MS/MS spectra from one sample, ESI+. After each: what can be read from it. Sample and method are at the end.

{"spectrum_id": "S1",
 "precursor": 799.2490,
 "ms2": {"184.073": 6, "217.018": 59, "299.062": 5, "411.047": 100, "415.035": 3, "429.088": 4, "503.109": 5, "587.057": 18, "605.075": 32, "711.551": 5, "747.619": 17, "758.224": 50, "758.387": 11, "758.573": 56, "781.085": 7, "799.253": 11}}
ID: Unknown. tR 8.6 min.

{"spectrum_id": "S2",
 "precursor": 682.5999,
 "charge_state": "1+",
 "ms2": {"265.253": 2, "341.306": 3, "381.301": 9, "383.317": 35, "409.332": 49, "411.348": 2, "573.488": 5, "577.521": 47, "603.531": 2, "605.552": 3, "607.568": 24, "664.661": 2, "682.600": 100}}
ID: C41H80NO6+; most likely C41H76O6 as [M+NH4]+. No structure assigned. tR 8.8 min.
Peak assignments: 682.600 precursor; 607.568 C39H75O4+; 605.552 C39H73O4+; 577.521 C37H69O4+; 409.332 C25H45O4+; 383.317 C23H43O4+; 381.301 C23H41O4+; 341.306 C21H41O3+

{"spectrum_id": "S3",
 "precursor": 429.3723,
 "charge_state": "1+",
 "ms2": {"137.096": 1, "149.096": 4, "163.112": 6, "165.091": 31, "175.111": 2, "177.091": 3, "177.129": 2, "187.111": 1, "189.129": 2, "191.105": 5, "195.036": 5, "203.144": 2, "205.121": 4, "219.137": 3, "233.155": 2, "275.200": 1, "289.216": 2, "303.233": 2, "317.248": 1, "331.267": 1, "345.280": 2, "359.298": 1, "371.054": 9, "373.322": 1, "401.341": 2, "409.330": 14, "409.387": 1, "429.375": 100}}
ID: Ion formula C29H49O2+; adduct and structure open. tR 8.9 min.
Peak assignments: 429.375 precursor; 401.341 C27H45O2+; 345.280 C23H37O2+; 317.248 C21H33O2+; 303.233 C20H31O2+; 289.216 C19H29O2+; 233.155 C15H21O2+; 203.144 C14H19O+; 177.129 C12H17O+; 177.091 C11H13O2+; 165.091 C10H13O2+; 163.112 C11H15O+; 149.096 C10H13O+; 137.096 C9H13O+

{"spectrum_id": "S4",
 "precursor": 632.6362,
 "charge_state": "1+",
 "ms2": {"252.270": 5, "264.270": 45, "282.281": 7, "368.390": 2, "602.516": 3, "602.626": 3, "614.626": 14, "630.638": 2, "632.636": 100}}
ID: Ion formula C42H82NO2+; adduct and structure open. tR 8.9 min.
Peak assignments: 632.636 precursor; 614.626 C42H80NO+; 602.626 C41H80NO+; 282.281 C18H36NO+; 264.270 C18H34N+; 252.270 C17H34N+

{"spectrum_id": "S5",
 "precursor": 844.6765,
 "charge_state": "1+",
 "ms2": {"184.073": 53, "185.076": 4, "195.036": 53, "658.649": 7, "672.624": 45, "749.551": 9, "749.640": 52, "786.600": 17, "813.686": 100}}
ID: Lipid: PC 40:1 (C48H94NO8P, [M+H]+). Only the total of carbons and double bonds is known. tR 8.9 min.
Peak assignments: 786.600 C44H85NO8P+; 658.649 C44H84NO2+; 184.073 C5H15NO4P+

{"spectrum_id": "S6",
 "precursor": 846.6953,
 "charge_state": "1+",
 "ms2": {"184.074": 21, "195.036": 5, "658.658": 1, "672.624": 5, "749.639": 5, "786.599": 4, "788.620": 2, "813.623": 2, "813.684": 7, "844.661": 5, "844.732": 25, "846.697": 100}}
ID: [M+H]+ of PC 40:0, C48H96NO8P (rule-based lipid annotation). Sum composition; the individual chains are not resolved. tR 8.9 min.
Peak assignments: 846.697 precursor; 788.620 C44H87NO8P+; 184.074 C5H15NO4P+

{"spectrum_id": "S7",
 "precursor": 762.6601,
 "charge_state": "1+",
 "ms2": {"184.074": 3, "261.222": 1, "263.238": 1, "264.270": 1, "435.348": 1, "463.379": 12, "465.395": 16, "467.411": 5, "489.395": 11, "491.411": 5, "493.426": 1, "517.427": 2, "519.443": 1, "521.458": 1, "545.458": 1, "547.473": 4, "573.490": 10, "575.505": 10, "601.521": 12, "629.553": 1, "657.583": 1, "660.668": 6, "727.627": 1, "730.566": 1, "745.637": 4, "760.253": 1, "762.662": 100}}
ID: Ion formula C47H88NO6+; adduct and structure open. tR 9.3 min.
Peak assignments: 762.662 precursor; 745.637 C47H85O6+; 727.627 C47H83O5+; 660.668 C44H86NO2+; 657.583 C43H77O4+; 629.553 C41H73O4+; 601.521 C39H69O4+; 575.505 C37H67O4+; 573.490 C37H65O4+; 547.473 C35H63O4+; 545.458 C35H61O4+; 519.443 C33H59O4+; 517.427 C33H57O4+; 493.426 C31H57O4+; 491.411 C31H55O4+; 489.395 C31H53O4+; 467.411 C29H55O4+; 465.395 C29H53O4+; 463.379 C29H51O4+; 435.348 C27H47O4+; 264.270 C18H34N+; 263.238 C18H31O+; 261.222 C18H29O+; 184.074 C9H12O4+•

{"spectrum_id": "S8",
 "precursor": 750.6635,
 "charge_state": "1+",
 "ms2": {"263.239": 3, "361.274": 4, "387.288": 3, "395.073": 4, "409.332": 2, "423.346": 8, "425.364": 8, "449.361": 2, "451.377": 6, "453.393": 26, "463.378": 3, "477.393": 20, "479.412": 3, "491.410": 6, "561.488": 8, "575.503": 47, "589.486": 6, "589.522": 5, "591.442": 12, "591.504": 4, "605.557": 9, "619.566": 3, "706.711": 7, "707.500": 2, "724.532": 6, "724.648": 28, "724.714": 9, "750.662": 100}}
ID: Ion formula C46H88NO6+; adduct and structure open. Class: Glycerolipids. tR 9.4 min.
Peak assignments: 750.662 precursor; 724.648 C44H86NO6+; 619.566 C40H75O4+; 589.522 C38H69O4+; 575.503 C37H67O4+; 561.488 C36H65O4+; 491.410 C31H55O4+; 479.412 C30H55O4+; 477.393 C30H53O4+; 463.378 C29H51O4+; 453.393 C28H53O4+; 425.364 C26H49O4+; 423.346 C26H47O4+; 409.332 C25H45O4+; 361.274 C23H37O3+; 263.239 C18H31O+

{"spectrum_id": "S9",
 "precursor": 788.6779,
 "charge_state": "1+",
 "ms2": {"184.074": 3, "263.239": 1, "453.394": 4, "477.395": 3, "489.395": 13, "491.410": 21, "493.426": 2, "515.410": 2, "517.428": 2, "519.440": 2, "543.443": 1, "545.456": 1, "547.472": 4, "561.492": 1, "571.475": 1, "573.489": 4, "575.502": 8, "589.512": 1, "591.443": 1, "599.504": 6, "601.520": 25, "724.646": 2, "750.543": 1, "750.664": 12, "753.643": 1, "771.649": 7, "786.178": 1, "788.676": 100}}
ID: Ion formula C49H90NO6+; adduct and structure open. tR 9.4 min.
Peak assignments: 788.676 precursor; 771.649 C49H87O6+; 750.664 C46H88NO6+; 724.646 C44H86NO6+; 601.520 C39H69O4+; 599.504 C39H67O4+; 573.489 C37H65O4+; 571.475 C37H63O4+; 561.492 C36H65O4+; 547.472 C35H63O4+; 543.443 C35H59O4+; 519.440 C33H59O4+; 517.428 C33H57O4+; 515.410 C33H55O4+; 493.426 C31H57O4+; 491.410 C31H55O4+; 489.395 C31H53O4+; 477.395 C30H53O4+; 453.394 C28H53O4+; 263.239 C18H31O+; 184.074 C9H12O4+•

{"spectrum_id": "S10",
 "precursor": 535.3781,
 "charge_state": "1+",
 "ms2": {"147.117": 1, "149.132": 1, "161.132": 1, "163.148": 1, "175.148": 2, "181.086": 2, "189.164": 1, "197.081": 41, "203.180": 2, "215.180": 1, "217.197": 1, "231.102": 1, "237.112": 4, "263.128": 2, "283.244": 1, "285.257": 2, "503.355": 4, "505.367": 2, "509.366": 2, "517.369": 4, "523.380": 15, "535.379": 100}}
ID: Level 4: C35H51O4+. tR 9.4 min.
Peak assignments: 535.379 precursor; 517.369 C35H49O3+; 509.366 C33H49O4+; 505.367 C34H49O3+; 503.355 C34H47O3+; 263.128 C15H19O4+; 237.112 C13H17O4+; 197.081 C10H13O4+; 181.086 C10H13O3+

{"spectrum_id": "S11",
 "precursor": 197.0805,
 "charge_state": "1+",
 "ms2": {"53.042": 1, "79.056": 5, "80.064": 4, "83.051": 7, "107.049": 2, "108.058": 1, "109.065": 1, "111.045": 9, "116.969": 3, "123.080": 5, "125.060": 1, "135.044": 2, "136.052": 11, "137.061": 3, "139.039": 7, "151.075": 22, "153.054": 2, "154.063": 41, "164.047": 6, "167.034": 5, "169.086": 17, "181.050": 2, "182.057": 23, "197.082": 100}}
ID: Ion formula C10H13O4+; adduct and structure open. tR 9.4 min.
Peak assignments: 197.082 precursor; 182.057 C9H10O4+•; 181.050 C9H9O4+; 169.086 C9H13O3+; 167.034 C8H7O4+; 164.047 C9H8O3+•; 154.063 C8H10O3+•; 151.075 C9H11O2+; 139.039 C7H7O3+; 137.061 C8H9O2+; 136.052 C8H8O2+•; 135.044 C8H7O2+; 123.080 C8H11O+; 111.045 C6H7O2+; 107.049 C7H7O+

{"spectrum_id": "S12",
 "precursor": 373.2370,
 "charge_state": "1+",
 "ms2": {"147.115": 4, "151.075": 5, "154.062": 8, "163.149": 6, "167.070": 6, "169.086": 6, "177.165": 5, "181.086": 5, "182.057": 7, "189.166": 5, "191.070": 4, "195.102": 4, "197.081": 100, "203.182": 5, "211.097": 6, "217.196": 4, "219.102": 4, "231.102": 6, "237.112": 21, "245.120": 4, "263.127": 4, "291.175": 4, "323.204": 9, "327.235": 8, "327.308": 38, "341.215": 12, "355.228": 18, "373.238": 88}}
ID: Ion formula C23H33O4+; adduct and structure open. tR 9.5 min.
Peak assignments: 373.238 precursor; 355.228 C23H31O3+; 327.235 C22H31O2+; 263.127 C15H19O4+; 237.112 C13H17O4+; 231.102 C14H15O3+; 219.102 C13H15O3+; 211.097 C11H15O4+; 197.081 C10H13O4+; 195.102 C11H15O3+; 181.086 C10H13O3+; 177.165 C13H21+; 169.086 C9H13O3+; 167.070 C9H11O3+; 163.149 C12H19+
Ranked candidates for C23H32O4 [M+H]+: Metachromin T, COc1cc(OC)c2c(c1O)C=CC(C)(CCC1(C)CCC=C(C)C1C)O2 (0.05); CC=C(CC1=C(C)C(=O)C(OC)=C(OC)C1=O)CC(C)(C)CC=C1CC1C (0.04); COC1=CC(=O)C(OC)=C(CC2(C)C(C)CCC3(C)C(C)=CCCC32)C1=O (0.03); none of these (0.88)

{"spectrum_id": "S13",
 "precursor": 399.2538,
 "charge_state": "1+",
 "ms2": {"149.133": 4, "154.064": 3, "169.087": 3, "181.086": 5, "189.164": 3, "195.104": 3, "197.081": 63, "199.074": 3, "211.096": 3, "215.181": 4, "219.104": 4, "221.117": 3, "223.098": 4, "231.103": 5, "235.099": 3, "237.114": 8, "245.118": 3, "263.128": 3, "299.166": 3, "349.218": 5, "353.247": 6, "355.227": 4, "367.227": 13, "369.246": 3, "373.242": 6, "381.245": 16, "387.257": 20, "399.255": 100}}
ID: Ion formula C25H35O4+; adduct and structure open. tR 9.5 min.
Peak assignments: 399.255 precursor; 381.245 C25H33O3+; 367.227 C24H31O3+; 355.227 C23H31O3+; 353.247 C24H33O2+; 349.218 C24H29O2+; 299.166 C19H23O3+; 263.128 C15H19O4+; 245.118 C15H17O3+; 231.103 C14H15O3+; 223.098 C12H15O4+; 221.117 C13H17O3+; 215.181 C16H23+; 197.081 C10H13O4+; 189.164 C14H21+; 181.086 C10H13O3+; 169.087 C9H13O3+; 149.133 C11H17+
Ranked candidates for C25H34O4 [M+H]+: COC1=C(OC)C(=O)C(CCCCCCCCCCc2ccccc2)=C(C)C1=O (0.47); none of these (0.53)

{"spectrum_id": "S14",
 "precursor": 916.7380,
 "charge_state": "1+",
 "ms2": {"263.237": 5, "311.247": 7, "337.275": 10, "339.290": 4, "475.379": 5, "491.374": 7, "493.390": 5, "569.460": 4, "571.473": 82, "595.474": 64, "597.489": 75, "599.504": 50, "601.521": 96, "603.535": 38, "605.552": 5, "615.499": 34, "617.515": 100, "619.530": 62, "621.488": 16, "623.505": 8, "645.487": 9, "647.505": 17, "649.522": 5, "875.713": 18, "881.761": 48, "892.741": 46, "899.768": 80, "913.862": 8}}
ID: Ion formula C59H98NO6+; adduct and structure open. tR 9.6 min.
Peak assignments: 875.713 C57H95O6+; 649.522 C43H69O4+; 647.505 C43H67O4+; 645.487 C43H65O4+; 623.505 C41H67O4+; 621.488 C41H65O4+; 619.530 C39H71O5+; 617.515 C39H69O5+; 615.499 C39H67O5+; 605.552 C39H73O4+; 603.535 C39H71O4+; 601.521 C39H69O4+; 599.504 C39H67O4+; 597.489 C39H65O4+; 595.474 C39H63O4+; 571.473 C37H63O4+; 493.390 C30H53O5+; 491.374 C30H51O5+; 475.379 C30H51O4+; 339.290 C21H39O3+; 337.275 C21H37O3+; 263.237 C18H31O+

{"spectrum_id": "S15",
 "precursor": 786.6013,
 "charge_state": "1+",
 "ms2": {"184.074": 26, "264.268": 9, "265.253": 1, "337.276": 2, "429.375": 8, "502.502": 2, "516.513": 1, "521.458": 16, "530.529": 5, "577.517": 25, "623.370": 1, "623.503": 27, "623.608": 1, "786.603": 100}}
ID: Fragments are those of a phosphatidylcholine. Mass fits PC 36:2, C44H84NO8P, as [M+H]+. tR 9.8 min.
Peak assignments: 786.603 precursor; 530.529 C36H68NO+; 521.458 C33H61O4+; 502.502 C34H64NO+; 429.375 C29H49O2+; 337.276 C21H37O3+; 264.268 C18H34N+; 184.074 C5H15NO4P+

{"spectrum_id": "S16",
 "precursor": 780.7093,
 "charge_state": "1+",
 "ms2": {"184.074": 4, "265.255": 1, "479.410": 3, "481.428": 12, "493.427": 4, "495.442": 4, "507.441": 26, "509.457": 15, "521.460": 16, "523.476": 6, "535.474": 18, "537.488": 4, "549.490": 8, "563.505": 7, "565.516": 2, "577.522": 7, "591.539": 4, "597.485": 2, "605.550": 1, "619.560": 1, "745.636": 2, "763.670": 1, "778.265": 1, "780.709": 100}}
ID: triacylglycerol; TG 45:1; C48H90O6; [M+NH4]+. tR 9.9 min.
Peak assignments: 780.709 precursor; 605.550 C39H73O4+; 591.539 C38H71O4+; 577.522 C37H69O4+; 563.505 C36H67O4+; 549.490 C35H65O4+; 537.488 C34H65O4+; 535.474 C34H63O4+; 523.476 C33H63O4+; 521.460 C33H61O4+; 509.457 C32H61O4+; 507.441 C32H59O4+; 495.442 C31H59O4+; 493.427 C31H57O4+; 481.428 C30H57O4+; 479.410 C30H55O4+

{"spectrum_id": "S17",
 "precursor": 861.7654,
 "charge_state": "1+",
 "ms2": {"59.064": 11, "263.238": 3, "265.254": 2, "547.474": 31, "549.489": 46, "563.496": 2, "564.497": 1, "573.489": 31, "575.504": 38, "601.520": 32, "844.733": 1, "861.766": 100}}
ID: Ion formula C53H101N2O6+; adduct and structure open. Another ion of the same compound would help confirm this. tR 10.1 min.
Peak assignments: 861.766 precursor; 601.520 C39H69O4+; 573.489 C37H65O4+; 549.489 C35H65O4+; 547.474 C35H63O4+; 263.238 C18H31O+

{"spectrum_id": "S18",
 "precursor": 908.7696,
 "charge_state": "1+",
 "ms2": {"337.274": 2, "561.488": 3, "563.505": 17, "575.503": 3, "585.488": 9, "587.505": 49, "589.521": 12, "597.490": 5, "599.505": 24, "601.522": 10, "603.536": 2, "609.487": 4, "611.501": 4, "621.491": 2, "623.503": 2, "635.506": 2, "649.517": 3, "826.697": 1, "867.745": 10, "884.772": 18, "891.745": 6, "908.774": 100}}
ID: Ion formula C58H102NO6+; adduct and structure open. Class: Glycerolipids. tR 10.1 min.
Peak assignments: 908.774 precursor; 891.745 C58H99O6+; 867.745 C56H99O6+; 621.491 C41H65O4+; 609.487 C40H65O4+; 601.522 C39H69O4+; 599.505 C39H67O4+; 597.490 C39H65O4+; 589.521 C38H69O4+; 587.505 C38H67O4+; 585.488 C38H65O4+; 575.503 C37H67O4+; 563.505 C36H67O4+; 561.488 C36H65O4+

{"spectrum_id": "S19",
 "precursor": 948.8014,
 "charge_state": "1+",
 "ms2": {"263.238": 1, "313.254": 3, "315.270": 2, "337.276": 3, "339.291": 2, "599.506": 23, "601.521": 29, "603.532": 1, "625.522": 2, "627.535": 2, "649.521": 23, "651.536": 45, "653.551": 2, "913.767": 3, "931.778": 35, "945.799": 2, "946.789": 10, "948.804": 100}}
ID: Ion formula C61H106NO6+; adduct and structure open. tR 10.1 min.
Peak assignments: 948.804 precursor; 931.778 C61H103O6+; 913.767 C61H101O5+; 653.551 C43H73O4+; 651.536 C43H71O4+; 649.521 C43H69O4+; 625.522 C41H69O4+; 601.521 C39H69O4+; 599.506 C39H67O4+; 339.291 C21H39O3+; 337.276 C21H37O3+; 315.270 C22H35O+; 313.254 C22H33O+

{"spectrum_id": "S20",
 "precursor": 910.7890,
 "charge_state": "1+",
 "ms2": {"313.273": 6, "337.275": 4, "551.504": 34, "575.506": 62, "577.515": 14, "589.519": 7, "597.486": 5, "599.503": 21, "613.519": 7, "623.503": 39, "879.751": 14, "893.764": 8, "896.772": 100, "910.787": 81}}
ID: Ion formula C58H104NO6+; adduct and structure open. tR 10.2 min.
Peak assignments: 910.787 precursor; 896.772 C57H102NO6+; 893.764 C58H101O6+; 623.503 C41H67O4+; 613.519 C40H69O4+; 599.503 C39H67O4+; 597.486 C39H65O4+; 589.519 C38H69O4+; 575.506 C37H67O4+; 551.504 C35H67O4+; 313.273 C19H37O3+

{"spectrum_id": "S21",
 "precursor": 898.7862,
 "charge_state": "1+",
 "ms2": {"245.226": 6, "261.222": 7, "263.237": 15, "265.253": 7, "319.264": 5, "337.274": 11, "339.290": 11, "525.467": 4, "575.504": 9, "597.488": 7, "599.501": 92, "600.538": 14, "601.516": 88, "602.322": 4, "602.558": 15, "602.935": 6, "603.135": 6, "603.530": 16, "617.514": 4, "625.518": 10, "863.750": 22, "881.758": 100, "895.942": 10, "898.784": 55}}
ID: [M+NH4]+ of TG 54:5, C57H100O6 (rule-based lipid annotation). tR 10.2 min.
Peak assignments: 898.784 precursor; 881.758 C57H101O6+; 863.750 C57H99O5+; 625.518 C41H69O4+; 600.538 C39H70NO3+; 597.488 C39H65O4+; 575.504 C37H67O4+; 525.467 C36H61O2+; 339.290 C21H39O3+; 337.274 C21H37O3+; 319.264 C21H35O2+; 265.253 C18H33O+; 263.237 C18H31O+; 261.222 C18H29O+; 245.226 C18H29+

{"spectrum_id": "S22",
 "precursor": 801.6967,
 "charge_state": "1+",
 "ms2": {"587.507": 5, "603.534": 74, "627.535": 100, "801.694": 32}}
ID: Best ion formula, uncertain: C49H94NaO6+. tR 10.3 min.
Peak assignments: 801.694 precursor; 627.535 C39H72NaO4+

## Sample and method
Organism or sample type: Rattus norvegicus
Preparation in this study: Lipid extraction from supraspinatus muscle.
Study design: Rats received bilateral rotator cuff tears of the supraspinatus muscle. Muscle lipidomes were profiled at 0, 10, 30 and 60 days after surgery to follow changes over time.
Run details: health: rotator cuff tear; setting: right shoulder; time: 10 days after surgery; material: supraspinatus muscle
Title: Metabolomics Workbench ST000666 - GNPS - Rat Rotator Cuff Lipidomics
